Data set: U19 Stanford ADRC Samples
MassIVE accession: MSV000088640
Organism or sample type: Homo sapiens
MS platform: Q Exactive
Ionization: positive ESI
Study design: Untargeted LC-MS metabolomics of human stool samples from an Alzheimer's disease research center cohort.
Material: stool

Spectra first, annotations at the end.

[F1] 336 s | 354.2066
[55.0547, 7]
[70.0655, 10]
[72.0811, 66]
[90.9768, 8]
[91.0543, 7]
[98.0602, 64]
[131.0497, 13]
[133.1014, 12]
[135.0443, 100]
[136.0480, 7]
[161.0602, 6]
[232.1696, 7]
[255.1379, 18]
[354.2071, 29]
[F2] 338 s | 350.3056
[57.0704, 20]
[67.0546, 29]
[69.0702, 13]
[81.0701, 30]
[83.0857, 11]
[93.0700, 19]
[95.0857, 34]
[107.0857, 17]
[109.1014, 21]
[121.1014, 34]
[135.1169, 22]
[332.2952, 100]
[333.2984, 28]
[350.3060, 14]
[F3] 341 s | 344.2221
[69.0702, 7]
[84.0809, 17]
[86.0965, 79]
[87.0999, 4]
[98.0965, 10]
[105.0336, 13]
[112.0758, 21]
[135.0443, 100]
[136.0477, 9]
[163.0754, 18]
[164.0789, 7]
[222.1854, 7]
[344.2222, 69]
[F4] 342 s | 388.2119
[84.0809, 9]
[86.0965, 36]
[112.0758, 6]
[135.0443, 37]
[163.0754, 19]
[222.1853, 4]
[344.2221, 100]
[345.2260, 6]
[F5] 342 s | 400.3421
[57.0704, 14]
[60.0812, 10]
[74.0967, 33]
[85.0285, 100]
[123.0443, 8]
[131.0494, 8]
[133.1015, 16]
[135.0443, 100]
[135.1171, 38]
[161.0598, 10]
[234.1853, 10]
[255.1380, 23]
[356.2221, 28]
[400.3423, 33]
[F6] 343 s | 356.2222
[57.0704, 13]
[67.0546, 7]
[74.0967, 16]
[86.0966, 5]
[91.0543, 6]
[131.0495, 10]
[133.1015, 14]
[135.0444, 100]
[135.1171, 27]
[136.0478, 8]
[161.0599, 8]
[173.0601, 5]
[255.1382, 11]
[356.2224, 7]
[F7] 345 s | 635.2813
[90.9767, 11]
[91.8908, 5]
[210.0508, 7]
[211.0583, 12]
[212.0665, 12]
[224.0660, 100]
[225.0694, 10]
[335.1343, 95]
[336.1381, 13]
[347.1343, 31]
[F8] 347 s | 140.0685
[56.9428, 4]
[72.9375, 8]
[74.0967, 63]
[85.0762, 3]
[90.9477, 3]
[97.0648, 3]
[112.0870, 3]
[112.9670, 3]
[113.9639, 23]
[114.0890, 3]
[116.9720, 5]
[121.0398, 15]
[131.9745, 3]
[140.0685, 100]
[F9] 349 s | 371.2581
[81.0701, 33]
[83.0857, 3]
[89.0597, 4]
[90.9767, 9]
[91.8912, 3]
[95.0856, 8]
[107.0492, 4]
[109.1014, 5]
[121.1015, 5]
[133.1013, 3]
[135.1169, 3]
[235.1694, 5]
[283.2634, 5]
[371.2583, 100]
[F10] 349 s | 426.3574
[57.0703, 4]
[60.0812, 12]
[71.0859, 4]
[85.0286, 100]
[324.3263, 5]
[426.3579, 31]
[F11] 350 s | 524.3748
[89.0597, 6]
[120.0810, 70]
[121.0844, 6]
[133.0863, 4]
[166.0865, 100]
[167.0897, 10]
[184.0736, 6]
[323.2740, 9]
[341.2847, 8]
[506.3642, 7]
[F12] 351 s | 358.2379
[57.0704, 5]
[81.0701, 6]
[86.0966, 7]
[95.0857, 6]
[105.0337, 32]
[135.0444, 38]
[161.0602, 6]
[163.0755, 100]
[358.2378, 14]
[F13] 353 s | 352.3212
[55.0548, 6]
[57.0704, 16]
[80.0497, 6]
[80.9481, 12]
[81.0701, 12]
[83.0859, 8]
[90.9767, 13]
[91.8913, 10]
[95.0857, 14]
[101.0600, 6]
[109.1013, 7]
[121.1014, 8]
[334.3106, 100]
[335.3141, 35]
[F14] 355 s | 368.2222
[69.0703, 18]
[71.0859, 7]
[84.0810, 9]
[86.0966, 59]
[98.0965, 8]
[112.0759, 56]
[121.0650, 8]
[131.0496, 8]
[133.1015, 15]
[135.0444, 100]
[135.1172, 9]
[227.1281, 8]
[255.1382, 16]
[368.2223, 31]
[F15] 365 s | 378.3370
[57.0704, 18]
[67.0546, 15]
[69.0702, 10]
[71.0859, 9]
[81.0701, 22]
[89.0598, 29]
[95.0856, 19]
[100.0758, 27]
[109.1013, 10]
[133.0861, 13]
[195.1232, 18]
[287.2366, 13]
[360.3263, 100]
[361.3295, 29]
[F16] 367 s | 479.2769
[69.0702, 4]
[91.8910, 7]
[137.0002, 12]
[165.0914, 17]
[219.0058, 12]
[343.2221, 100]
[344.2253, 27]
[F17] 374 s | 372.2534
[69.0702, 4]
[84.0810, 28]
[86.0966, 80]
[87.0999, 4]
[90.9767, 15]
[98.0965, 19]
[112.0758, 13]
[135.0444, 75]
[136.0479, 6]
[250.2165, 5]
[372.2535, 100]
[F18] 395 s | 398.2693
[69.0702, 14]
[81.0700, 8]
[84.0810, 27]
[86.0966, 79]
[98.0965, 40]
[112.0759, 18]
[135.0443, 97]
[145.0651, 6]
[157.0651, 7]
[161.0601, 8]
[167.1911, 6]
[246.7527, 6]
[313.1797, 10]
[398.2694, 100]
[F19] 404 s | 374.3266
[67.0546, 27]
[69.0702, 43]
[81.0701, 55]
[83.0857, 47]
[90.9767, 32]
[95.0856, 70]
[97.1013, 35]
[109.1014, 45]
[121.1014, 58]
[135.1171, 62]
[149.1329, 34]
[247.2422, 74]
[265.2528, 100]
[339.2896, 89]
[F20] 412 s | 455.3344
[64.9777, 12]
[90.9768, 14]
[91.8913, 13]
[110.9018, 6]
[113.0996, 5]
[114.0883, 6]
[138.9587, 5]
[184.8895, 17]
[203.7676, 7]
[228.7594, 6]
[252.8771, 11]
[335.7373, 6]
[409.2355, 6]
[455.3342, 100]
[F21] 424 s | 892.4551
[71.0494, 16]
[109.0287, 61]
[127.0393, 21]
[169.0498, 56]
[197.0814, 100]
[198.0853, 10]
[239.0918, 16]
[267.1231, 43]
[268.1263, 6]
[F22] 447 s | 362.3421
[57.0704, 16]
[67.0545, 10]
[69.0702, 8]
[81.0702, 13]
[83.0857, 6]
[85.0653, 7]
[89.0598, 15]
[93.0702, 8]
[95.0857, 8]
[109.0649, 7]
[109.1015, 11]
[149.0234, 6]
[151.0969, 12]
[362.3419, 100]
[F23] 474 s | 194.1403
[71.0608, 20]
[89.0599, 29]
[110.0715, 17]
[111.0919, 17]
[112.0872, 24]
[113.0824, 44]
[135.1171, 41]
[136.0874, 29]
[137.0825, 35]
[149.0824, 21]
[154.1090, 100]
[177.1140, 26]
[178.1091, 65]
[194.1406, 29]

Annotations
F1 (354.2066): Composition C22H28NO3+; not identified further. Class: Benzodioxoles.
Peaks: 55.0547 C4H7+; 70.0655 C4H8N+; 72.0811 C4H10N+; 91.0543 C7H7+; 98.0602 C5H8NO+; 131.0497 C9H7O+; 133.1014 C10H13+; 135.0443 C8H7O2+; 161.0602 C10H9O2+; 232.1696 C15H22NO+; 255.1379 C17H19O2+ (loss of C5H9NO); 354.2071 C22H28NO3+ precursor
F2 (350.3056): Composition C22H40NO2+; not identified further.
Peaks: 57.0704 C4H9+; 67.0546 C5H7+; 69.0702 C5H9+; 81.0701 C6H9+; 83.0857 C6H11+; 93.0700 C7H9+; 95.0857 C7H11+; 107.0857 C8H11+; 109.1014 C8H13+; 121.1014 C9H13+; 135.1169 C10H15+; 332.2952 C22H38NO+ (loss of H2O); 350.3060 C22H40NO2+ precursor
F3 (344.2221): Composition C21H30NO3+; not identified further. Class: Benzodioxoles. Possibly formed in the source.
Peaks: 69.0702 C5H9+; 84.0809 C5H10N+; 86.0965 C5H12N+; 98.0965 C6H12N+; 105.0336 C7H5O+; 112.0758 C6H10NO+; 135.0443 C8H7O2+; 163.0754 C10H11O2+; 222.1854 C14H24NO+; 344.2222 C21H30NO3+ precursor
F4 (388.2119): Likely formula C22H29NO5 ([M+H]+, ion C22H30NO5+). Class: Benzodioxoles.
Peaks: 84.0809 C5H10N+; 86.0965 C5H12N+; 112.0758 C6H10NO+; 135.0443 C8H7O2+; 163.0754 C10H11O2+; 222.1853 C14H24NO+; 344.2221 C21H30NO3+ (loss of CO2)
F5 (400.3421): Lipid: CAR 16:0 (C23H45NO4, [M+H]+).
Peaks: 57.0704 C4H9+; 60.0812 C3H10N+; 74.0967 C4H12N+; 85.0285 C4H5O2+; 123.0443 C7H7O2+; 131.0494 C9H7O+; 133.1015 C10H13+; 135.0443 C8H7O2+; 135.1171 C10H15+; 400.3423 C23H46NO4+ precursor
F6 (356.2222): Composition C22H30NO3+; not identified further. Class: Benzodioxoles.
Peaks: 57.0704 C4H9+; 67.0546 C5H7+; 74.0967 C4H12N+; 86.0966 C5H12N+; 91.0543 C7H7+; 131.0495 C9H7O+; 133.1015 C10H13+; 135.0444 C8H7O2+; 135.1171 C10H15+; 161.0599 C10H9O2+; 173.0601 C11H9O2+; 255.1382 C17H19O2+; 356.2224 C22H30NO3+ precursor
F7 (635.2813): Unassigned.
F8 (140.0685): Not annotated.
F9 (371.2581): Best ion formula, uncertain: C24H35O3+.
Peaks: 81.0701 C6H9+; 83.0857 C6H11+; 95.0856 C7H11+; 107.0492 C7H7O+; 109.1014 C8H13+; 121.1015 C9H13+; 133.1013 C10H13+; 135.1169 C10H15+; 235.1694 C15H23O2+; 371.2583 C24H35O3+ precursor
F10 (426.3574): Composition C25H48NO4+; not identified further. Class: Fatty Acyls.
Peaks: 57.0703 C4H9+; 60.0812 C3H10N+; 71.0859 C5H11+; 85.0286 C4H5O2+; 324.3263 C21H42NO+; 426.3579 C25H48NO4+ precursor
F11 (524.3748): C33H49NO4, [M+H]+: CC(CCC(=O)NC(Cc1ccccc1)C(=O)O)C1CCC2C3CCC4CC(O)CCC4(C)C3CCC12C or an isomer (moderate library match).
Peaks: 120.0810 C8H10N+; 166.0865 C9H12NO2+; 323.2740 C24H35+; 341.2847 C24H37O+; 506.3642 C33H48NO3+ (loss of H2O)
F12 (358.2379): Composition C22H32NO3+; not identified further.
Peaks: 57.0704 C4H9+; 81.0701 C6H9+; 86.0966 C5H12N+; 95.0857 C7H11+; 105.0337 C7H5O+; 135.0444 C8H7O2+; 161.0602 C10H9O2+; 163.0755 C10H11O2+; 358.2378 C22H32NO3+ precursor
F13 (352.3212): Composition C22H42NO2+; not identified further.
Peaks: 55.0548 C4H7+; 57.0704 C4H9+; 80.0497 C5H6N+; 81.0701 C6H9+; 83.0859 C6H11+; 95.0857 C7H11+; 101.0600 C5H9O2+; 109.1013 C8H13+; 121.1014 C9H13+; 334.3106 C22H40NO+ (loss of H2O)
F14 (368.2222): Level 3: related to the [M+H]+ ion of Pipernonaline, O=C(C=CCCCCC=Cc1ccc2c(c1)OCO2)N1CCCCC1, with +C2H2 (+26.0157 Da). So [M+H]+ of C23H29NO3. The link is tentative.
Peaks: 69.0703 C5H9+; 84.0810 C5H10N+; 86.0966 C5H12N+; 98.0965 C6H12N+; 112.0759 C6H10NO+; 121.0650 C8H9O+; 131.0496 C9H7O+; 133.1015 C10H13+; 135.0444 C8H7O2+; 255.1382 C17H19O2+; 368.2223 C23H30NO3+ precursor
F15 (378.3370): Composition C24H44NO2+; not identified further.
Peaks: 57.0704 C4H9+; 67.0546 C5H7+; 69.0702 C5H9+; 71.0859 C5H11+; 81.0701 C6H9+; 95.0856 C7H11+; 109.1013 C8H13+; 360.3263 C24H42NO+ (loss of H2O)
F16 (479.2769): Unknown.
F17 (372.2534): Level 3: related to the [M+H]+ ion of Piperolein B, O=C(CCCCCCC=Cc1ccc2c(c1)OCO2)N1CCCCC1, with +C2H4 (+28.0313 Da). Formula C23H33NO3, [M+H]+. The scaffold is a hypothesis.
Peaks: 69.0702 C5H9+; 84.0810 C5H10N+; 86.0966 C5H12N+; 98.0965 C6H12N+; 112.0758 C6H10NO+; 135.0444 C8H7O2+; 250.2165 C16H28NO+; 372.2535 C23H34NO3+ precursor
F18 (398.2693): Likely formula C25H35NO3 ([M+H]+, ion C25H36NO3+). Class: Benzodioxoles.
Peaks: 69.0702 C5H9+; 81.0700 C6H9+; 84.0810 C5H10N+; 86.0966 C5H12N+; 98.0965 C6H12N+; 112.0759 C6H10NO+; 135.0443 C8H7O2+; 145.0651 C10H9O+; 157.0651 C11H9O+; 161.0601 C10H9O2+; 313.1797 C20H25O3+ (loss of C5H11N); 398.2694 C25H36NO3+ precursor
Chance of each structure for C25H35NO3 [M+H]+: O=C(C=CCCCCCCCCC=Cc1ccc2c(c1)OCO2)N1CCCCC1 0.48; something else 0.52
F19 (374.3266): C21H40O4, [M+NH4]+: MG 18:1 or an isomer (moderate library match). (monoacylglycerol).
Peaks: 81.0701 C6H9+; 83.0857 C6H11+; 95.0856 C7H11+; 97.1013 C7H13+; 109.1014 C8H13+; 121.1014 C9H13+; 135.1171 C10H15+; 149.1329 C11H17+; 247.2422 C18H31+; 265.2528 C18H33O+; 339.2896 C21H39O3+ (loss of H2O + NH3)
F20 (455.3344): Unassigned.
F21 (892.4551): Likely formula C42H66O19 ([M+NH4]+, ion C42H70NO19+). Class: Organooxygen compounds.
Peaks: 71.0494 C4H7O+; 109.0287 C6H5O2+; 127.0393 C6H7O3+; 169.0498 C8H9O4+; 197.0814 C10H13O4+; 239.0918 C12H15O5+; 267.1231 C14H19O5+
Chance of each structure for C42H66O19 [M+NH4]+: CC(=O)OC1C(OC(=O)C(C)C)C(COC(=O)C(C)C)OC1(COC(=O)C(C)C)OC1OC(COC(=O)C(C)C)C(OC(=O)C(C)C)C(OC(=O)C(C)C)C1OC(=O)C(C)C 0.19; CC(=O)OCC1OC(OC2OC(COC(=O)C(C)C)C(OC(=O)C(C)C)C(OC(=O)C(C)C)C2OC(=O)C(C)C)C(OC(=O)C(C)C)C(OC(=O)C(C)C)C1OC(=O)C(C)C 0.05; CC(=O)OC1C(COC(=O)C(C)C)OC(OC2OC(COC(=O)C(C)C)C(OC(=O)C(C)C)C(OC(=O)C(C)C)C2OC(=O)C(C)C)C(OC(=O)C(C)C)C1OC(=O)C(C)C 0.04; something else 0.72
F22 (362.3421): Composition C24H44NO+; not identified further.
Peaks: 57.0704 C4H9+; 67.0545 C5H7+; 69.0702 C5H9+; 81.0702 C6H9+; 83.0857 C6H11+; 85.0653 C5H9O+; 93.0702 C7H9+; 95.0857 C7H11+; 109.0649 C7H9O+; 109.1015 C8H13+; 362.3419 C24H44NO+ precursor
F23 (194.1403): Best ion formula, uncertain: C9H16N5+.
Peaks: 71.0608 C3H7N2+; 110.0715 C5H8N3+ (loss of C4H8N2); 111.0919 C6H11N2+ (loss of C3H5N3); 112.0872 C5H10N3+ (loss of C4H6N2); 113.0824 C4H9N4+ (loss of C5H7N); 136.0874 C7H10N3+ (loss of C2H6N2); 137.0825 C6H9N4+ (loss of C3H7N); 149.0824 C7H9N4+ (loss of C2H7N); 154.1090 C6H12N5+ (loss of C3H4); 178.1091 C8H12N5+ (loss of CH4); 194.1406 C9H16N5+ precursor
